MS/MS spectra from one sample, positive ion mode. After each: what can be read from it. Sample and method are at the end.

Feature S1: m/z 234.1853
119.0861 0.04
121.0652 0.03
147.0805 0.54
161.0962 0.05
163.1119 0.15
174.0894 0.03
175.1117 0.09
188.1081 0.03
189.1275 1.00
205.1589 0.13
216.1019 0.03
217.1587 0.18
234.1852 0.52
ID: Peaks explained: 217.1587 C15H21O+, 189.1275 C13H17O+, 147.0805 C10H11O+. The ion is C15H24NO+. Confidence 0.98. RT 7.0 min.

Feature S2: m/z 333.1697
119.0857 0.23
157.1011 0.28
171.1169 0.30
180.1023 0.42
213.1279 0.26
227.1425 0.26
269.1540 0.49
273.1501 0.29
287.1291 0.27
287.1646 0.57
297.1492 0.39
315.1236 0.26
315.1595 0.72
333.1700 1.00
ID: Main product ions: 315.1595 C19H23O4+, 297.1492 C19H21O3+, 287.1646 C18H23O3+, 269.1540 C18H21O2+. The ion is C19H25O5+. Confidence 1.00. RT 7.0 min.

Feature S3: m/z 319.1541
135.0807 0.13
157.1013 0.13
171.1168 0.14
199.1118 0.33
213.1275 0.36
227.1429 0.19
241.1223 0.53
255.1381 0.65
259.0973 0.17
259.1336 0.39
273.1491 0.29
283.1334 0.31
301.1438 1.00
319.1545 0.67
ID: Peaks explained: 301.1438 C18H21O4+, 259.1336 C16H19O3+, 255.1381 C17H19O2+, 241.1223 C16H17O2+. The ion is C18H23O5+. Confidence 1.00. RT 7.0 min.

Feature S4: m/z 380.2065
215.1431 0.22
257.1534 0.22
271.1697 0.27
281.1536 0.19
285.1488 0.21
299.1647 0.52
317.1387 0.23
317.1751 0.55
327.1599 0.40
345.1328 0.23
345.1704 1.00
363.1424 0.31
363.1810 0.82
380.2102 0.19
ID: Peaks explained: 363.1810 C20H27O6+, 345.1704 C20H25O5+, 317.1751 C19H25O4+, 299.1647 C19H23O3+. C20H30NO6+; most likely C20H26O6 as [M+NH4]+. No structure assigned. Confidence 0.97. RT 7.0 min.

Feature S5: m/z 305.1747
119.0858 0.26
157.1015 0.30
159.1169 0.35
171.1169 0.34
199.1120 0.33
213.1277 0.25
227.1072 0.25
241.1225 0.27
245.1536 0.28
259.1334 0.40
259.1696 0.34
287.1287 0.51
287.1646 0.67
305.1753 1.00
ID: Fragment formulas: 287.1646 C18H23O3+, 259.1696 C17H23O2+, 259.1334 C16H19O3+, 199.1120 C14H15O+, 171.1169 C13H15+, 159.1169 C12H15+. The ion is C18H25O4+. Confidence 1.00. RT 7.0 min.

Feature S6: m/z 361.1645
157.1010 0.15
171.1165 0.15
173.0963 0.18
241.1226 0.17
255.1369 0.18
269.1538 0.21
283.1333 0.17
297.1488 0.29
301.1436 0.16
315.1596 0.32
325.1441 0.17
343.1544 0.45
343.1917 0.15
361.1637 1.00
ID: Fragments: 343.1544 C20H23O5+, 315.1596 C19H23O4+. The ion is C20H25O6+. Confidence 1.00. RT 7.0 min.

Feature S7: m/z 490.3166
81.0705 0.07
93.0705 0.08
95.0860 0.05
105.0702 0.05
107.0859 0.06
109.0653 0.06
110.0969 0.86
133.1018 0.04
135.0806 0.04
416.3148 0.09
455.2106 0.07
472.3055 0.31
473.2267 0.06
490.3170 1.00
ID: Fragment formulas: 110.0969 C7H12N+, 93.0705 C7H9+. The ion is C28H44NO6+. Confidence 1.00. RT 7.1 min.
Structure candidates for C28H43NO6 [M+H]+, most likely first: 14% Borrelidin, CC1CC(C)CC(C)C(O)C(C#N)=CC=CCC(C2CCCC2C(=O)O)OC(=O)CC(O)C(C)C1 | 86% other

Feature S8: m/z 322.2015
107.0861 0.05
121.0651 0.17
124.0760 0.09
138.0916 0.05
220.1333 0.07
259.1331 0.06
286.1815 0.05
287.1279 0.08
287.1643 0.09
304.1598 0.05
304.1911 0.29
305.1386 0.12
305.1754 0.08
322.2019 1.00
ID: Peaks explained: 304.1911 C18H26NO3+, 287.1643 C18H23O3+, 124.0760 C7H10NO+, 121.0651 C8H9O+. The ion is C18H28NO4+. Confidence 1.00. RT 7.1 min.

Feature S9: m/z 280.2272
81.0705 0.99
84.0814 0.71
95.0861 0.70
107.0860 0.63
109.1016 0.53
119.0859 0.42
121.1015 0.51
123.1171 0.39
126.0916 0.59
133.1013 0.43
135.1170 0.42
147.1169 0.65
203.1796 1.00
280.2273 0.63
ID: Fragments: 203.1796 C15H23+, 84.0814 C5H10N+, 81.0705 C6H9+. The ion is C17H30NO2+. Likely class: Prenol lipids. Confidence 0.95. RT 7.1 min.

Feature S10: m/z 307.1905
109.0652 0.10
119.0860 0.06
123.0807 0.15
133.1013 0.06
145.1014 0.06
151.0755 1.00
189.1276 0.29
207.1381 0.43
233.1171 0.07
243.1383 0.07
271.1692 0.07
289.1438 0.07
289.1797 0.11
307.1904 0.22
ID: Peaks explained: 233.1171 C14H17O3+, 207.1381 C13H19O2+, 189.1276 C13H17O+, 151.0755 C9H11O2+, 123.0807 C8H11O+, 109.0652 C7H9O+. The ion is C18H27O4+. Confidence 1.00. RT 7.1 min.

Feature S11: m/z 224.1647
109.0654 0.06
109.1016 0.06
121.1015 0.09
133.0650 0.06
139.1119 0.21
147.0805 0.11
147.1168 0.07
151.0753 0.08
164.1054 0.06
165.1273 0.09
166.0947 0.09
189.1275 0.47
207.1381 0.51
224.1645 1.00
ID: Fragment formulas: 207.1381 C13H19O2+, 189.1275 C13H17O+. The ion is C13H22NO2+. Confidence 1.00. RT 7.2 min.

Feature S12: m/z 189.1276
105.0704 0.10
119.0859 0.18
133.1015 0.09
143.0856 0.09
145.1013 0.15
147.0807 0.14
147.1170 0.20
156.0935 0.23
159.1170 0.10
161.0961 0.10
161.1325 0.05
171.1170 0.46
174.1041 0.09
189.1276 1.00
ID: Fragment formulas: 171.1170 C13H15+, 147.1170 C11H15+, 119.0859 C9H11+. The ion is C13H17O+. Confidence 1.00. Possibly an in-source product of S11. RT 7.2 min.

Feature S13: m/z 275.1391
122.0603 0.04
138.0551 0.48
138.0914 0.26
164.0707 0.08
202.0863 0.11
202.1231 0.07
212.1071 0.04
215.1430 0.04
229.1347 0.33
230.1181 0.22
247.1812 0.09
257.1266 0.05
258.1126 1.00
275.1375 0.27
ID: Peaks explained: 258.1126 C15H16NO3+, 229.1347 C14H17N2O+, 138.0551 C7H8NO2+. C15H19N2O3+; most likely C15H18N2O3 as [M+H]+. No structure assigned. Confidence 0.83. RT 7.2 min.

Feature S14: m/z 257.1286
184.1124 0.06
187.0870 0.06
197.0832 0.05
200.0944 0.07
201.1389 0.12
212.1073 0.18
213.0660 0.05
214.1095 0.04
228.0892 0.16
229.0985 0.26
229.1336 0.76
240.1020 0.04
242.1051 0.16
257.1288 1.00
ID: Main product ions: 229.1336 C14H17N2O+, 229.0985 C13H13N2O2+, 212.1073 C14H14NO+, 201.1389 C13H17N2+. The ion is C15H17N2O2+. Confidence 1.00. RT 7.3 min.

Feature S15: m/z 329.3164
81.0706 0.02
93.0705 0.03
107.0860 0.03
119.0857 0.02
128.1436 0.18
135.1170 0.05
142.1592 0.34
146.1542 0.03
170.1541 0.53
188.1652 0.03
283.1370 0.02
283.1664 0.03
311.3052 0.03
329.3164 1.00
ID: Peaks explained: 170.1541 C10H20NO+, 142.1592 C9H20N+. C19H41N2O2+; most likely C19H40N2O2 as [M+H]+. No structure assigned. Confidence 0.94. RT 7.3 min.

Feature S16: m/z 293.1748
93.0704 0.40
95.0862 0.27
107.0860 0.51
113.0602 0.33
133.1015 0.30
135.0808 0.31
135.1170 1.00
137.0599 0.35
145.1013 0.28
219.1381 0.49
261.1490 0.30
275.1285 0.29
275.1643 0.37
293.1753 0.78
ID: Assigned ions: 219.1381 C14H19O2+, 135.1170 C10H15+, 107.0860 C8H11+, 93.0704 C7H9+. The ion is C17H25O4+. Confidence 0.99. RT 7.3 min.

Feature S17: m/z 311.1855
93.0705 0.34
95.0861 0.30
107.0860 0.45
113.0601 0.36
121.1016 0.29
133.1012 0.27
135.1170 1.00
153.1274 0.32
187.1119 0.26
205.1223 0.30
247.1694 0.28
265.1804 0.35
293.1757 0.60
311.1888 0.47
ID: Fragment formulas: 293.1757 C17H25O4+, 135.1170 C10H15+, 107.0860 C8H11+. The ion is C17H27O5+. Confidence 0.99. RT 7.3 min.

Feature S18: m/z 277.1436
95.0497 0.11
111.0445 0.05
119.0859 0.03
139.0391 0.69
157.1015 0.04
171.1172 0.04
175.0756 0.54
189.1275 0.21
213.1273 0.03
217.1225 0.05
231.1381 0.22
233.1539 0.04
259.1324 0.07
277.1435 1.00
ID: Fragments: 231.1381 C15H19O2+, 189.1275 C13H17O+, 175.0756 C11H11O2+, 139.0391 C7H7O3+. The ion is C16H21O4+. Confidence 1.00. RT 7.4 min.

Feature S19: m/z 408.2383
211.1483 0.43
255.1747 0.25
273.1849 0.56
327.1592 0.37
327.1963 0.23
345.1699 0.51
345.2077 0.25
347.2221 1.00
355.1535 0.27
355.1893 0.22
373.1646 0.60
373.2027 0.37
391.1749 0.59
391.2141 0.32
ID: Fragment formulas: 347.2221 C21H31O4+, 345.1699 C20H25O5+, 211.1483 C16H19+. C22H34NO6+; most likely C22H30O6 as [M+NH4]+. No structure assigned. Confidence 0.95. RT 7.4 min.

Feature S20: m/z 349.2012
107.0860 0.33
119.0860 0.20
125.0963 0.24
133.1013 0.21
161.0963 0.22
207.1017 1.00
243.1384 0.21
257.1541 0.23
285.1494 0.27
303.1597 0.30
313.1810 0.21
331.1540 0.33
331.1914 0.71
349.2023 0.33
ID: The ion is C20H29O5+. Confidence 1.00. RT 7.4 min.

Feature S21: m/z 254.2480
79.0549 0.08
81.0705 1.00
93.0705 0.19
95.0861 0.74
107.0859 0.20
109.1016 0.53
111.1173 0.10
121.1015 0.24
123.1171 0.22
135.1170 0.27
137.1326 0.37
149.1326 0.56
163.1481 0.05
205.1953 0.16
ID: The ion is C16H32NO+. Likely class: Prenol lipids. Confidence 0.99. RT 7.4 min.
Structure candidates for C16H28O [M+NH4]+, most likely first: 19% 3-methoxy-3,7,11-trimethyldodeca-1,6,10-triene, C=CC(C)(CCC=C(C)CCC=C(C)C)OC | 5% 1-methoxy-3,7,11-trimethyldodeca-2,6,10-triene, COCC=C(C)CCC=C(C)CCC=C(C)C | 76% other

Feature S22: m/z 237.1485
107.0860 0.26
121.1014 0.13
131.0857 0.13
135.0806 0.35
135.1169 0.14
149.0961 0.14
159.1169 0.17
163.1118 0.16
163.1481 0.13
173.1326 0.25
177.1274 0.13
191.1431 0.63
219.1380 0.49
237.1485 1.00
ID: Main product ions: 219.1380 C14H19O2+, 191.1431 C13H19O+, 173.1326 C13H17+, 159.1169 C12H15+, 135.0806 C9H11O+, 107.0860 C8H11+. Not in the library, but it fragments like Terrecyclic Acid (C=C1C(=O)CC2C3CCC(C(=O)O)C12CC3(C)C) offset by -12.0000 = -C. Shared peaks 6, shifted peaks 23. Ion C14H21O3+, neutral C14H20O3. The formula is firmer than the structure. RT 7.5 min.

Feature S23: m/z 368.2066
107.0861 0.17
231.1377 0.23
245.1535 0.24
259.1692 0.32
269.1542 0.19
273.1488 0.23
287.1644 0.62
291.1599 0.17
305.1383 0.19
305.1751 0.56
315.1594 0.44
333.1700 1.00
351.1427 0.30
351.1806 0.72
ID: Main product ions: 351.1806 C19H27O6+, 333.1700 C19H25O5+. C19H30NO6+; most likely C19H26O6 as [M+NH4]+. No structure assigned. Confidence 0.97. RT 7.5 min.

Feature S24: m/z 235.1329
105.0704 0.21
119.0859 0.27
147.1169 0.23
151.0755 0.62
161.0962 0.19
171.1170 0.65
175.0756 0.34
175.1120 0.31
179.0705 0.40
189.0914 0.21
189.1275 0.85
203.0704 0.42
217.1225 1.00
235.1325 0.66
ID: Fragment formulas: 217.1225 C14H17O2+, 189.1275 C13H17O+, 179.0705 C10H11O3+, 175.0756 C11H11O2+, 171.1170 C13H15+, 151.0755 C9H11O2+. The ion is C14H19O3+. Confidence 1.00. RT 7.5 min.

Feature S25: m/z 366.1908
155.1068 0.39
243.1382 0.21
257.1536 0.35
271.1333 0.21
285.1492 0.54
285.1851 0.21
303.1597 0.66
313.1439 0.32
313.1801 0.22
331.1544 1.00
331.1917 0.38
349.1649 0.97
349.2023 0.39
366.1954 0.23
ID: Main product ions: 349.1649 C19H25O6+, 331.1544 C19H23O5+. C19H28NO6+; most likely C19H24O6 as [M+NH4]+. No structure assigned. Confidence 0.96. RT 7.5 min.

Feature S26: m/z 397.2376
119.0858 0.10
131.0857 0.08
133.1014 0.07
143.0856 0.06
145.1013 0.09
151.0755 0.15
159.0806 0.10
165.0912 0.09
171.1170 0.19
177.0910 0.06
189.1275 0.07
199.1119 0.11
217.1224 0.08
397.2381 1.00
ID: Main product ions: 199.1119 C14H15O+, 171.1170 C13H15+, 159.0806 C11H11O+, 151.0755 C9H11O2+. The ion is C25H33O4+. Confidence 1.00. RT 7.5 min.

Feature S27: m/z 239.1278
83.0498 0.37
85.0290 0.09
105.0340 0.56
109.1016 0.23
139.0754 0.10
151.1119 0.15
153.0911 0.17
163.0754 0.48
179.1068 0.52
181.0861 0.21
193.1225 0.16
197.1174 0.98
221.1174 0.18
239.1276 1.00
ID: Fragment formulas: 197.1174 C11H17O3+, 179.1068 C11H15O2+, 163.0754 C10H11O2+, 105.0340 C7H5O+. C13H19O4+; most likely C13H18O4 as [M+H]+. No structure assigned. Likely class: Benzene and substituted derivatives. Confidence 0.95. RT 7.6 min.

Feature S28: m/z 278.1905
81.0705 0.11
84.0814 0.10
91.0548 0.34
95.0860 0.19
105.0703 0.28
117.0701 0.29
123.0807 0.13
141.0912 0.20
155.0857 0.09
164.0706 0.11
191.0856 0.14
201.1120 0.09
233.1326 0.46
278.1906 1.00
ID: Peaks explained: 233.1326 C18H17+, 91.0548 C7H7+. The ion is C20H24N+. Likely class: Dibenzocycloheptenes. Confidence 1.00. RT 7.6 min.

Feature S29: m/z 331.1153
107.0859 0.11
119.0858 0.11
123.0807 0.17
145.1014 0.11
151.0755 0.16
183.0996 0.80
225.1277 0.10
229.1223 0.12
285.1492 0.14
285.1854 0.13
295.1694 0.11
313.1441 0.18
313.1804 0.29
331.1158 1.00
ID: C16H20NaO6+; most likely C16H20O6 as [M+Na]+. No structure assigned. Confidence 0.98. RT 7.6 min.

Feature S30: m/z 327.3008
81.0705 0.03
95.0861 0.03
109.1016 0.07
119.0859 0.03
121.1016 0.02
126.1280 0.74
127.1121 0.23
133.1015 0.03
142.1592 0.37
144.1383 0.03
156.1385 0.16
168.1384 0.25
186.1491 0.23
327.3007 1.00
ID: Assigned ions: 168.1384 C10H18NO+, 142.1592 C9H20N+, 126.1280 C8H16N+. C19H39N2O2+; most likely C19H38N2O2 as [M+H]+. No structure assigned. Confidence 0.83. RT 7.6 min.

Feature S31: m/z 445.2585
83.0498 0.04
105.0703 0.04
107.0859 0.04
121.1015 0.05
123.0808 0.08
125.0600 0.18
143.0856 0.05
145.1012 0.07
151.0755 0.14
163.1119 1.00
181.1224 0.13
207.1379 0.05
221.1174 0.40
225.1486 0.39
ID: Fragments: 225.1486 C13H21O3+, 221.1174 C13H17O3+, 163.1119 C11H15O+, 125.0600 C7H9O2+. Ion formula probably C26H37O6+. Confidence 0.82. RT 7.6 min.

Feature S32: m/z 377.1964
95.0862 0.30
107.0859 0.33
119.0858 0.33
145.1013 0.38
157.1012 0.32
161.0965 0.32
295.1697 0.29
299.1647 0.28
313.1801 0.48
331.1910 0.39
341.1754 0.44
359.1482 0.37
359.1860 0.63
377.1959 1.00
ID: Peaks explained: 359.1860 C21H27O5+, 313.1801 C20H25O3+. C21H29O6+; most likely C21H28O6 as [M+H]+. No structure assigned. Likely class: Prenol lipids. Confidence 0.86. RT 7.7 min.

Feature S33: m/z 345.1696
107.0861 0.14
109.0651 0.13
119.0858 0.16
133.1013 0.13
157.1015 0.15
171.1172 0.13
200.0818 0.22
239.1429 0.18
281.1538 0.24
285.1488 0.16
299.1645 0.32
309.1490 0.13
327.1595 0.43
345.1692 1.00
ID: Assigned ions: 327.1595 C20H23O4+, 299.1645 C19H23O3+, 285.1488 C18H21O3+, 281.1538 C19H21O2+, 239.1429 C17H19O+, 119.0858 C9H11+. The ion is C20H25O5+. Confidence 1.00. RT 7.7 min.

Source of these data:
Source given for the study: environmental samples
Acquired on: Q Exactive
Preparation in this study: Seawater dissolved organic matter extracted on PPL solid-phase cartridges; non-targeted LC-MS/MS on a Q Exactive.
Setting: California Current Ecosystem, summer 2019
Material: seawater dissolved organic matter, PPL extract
Extract: PPL solid-phase extraction
Study: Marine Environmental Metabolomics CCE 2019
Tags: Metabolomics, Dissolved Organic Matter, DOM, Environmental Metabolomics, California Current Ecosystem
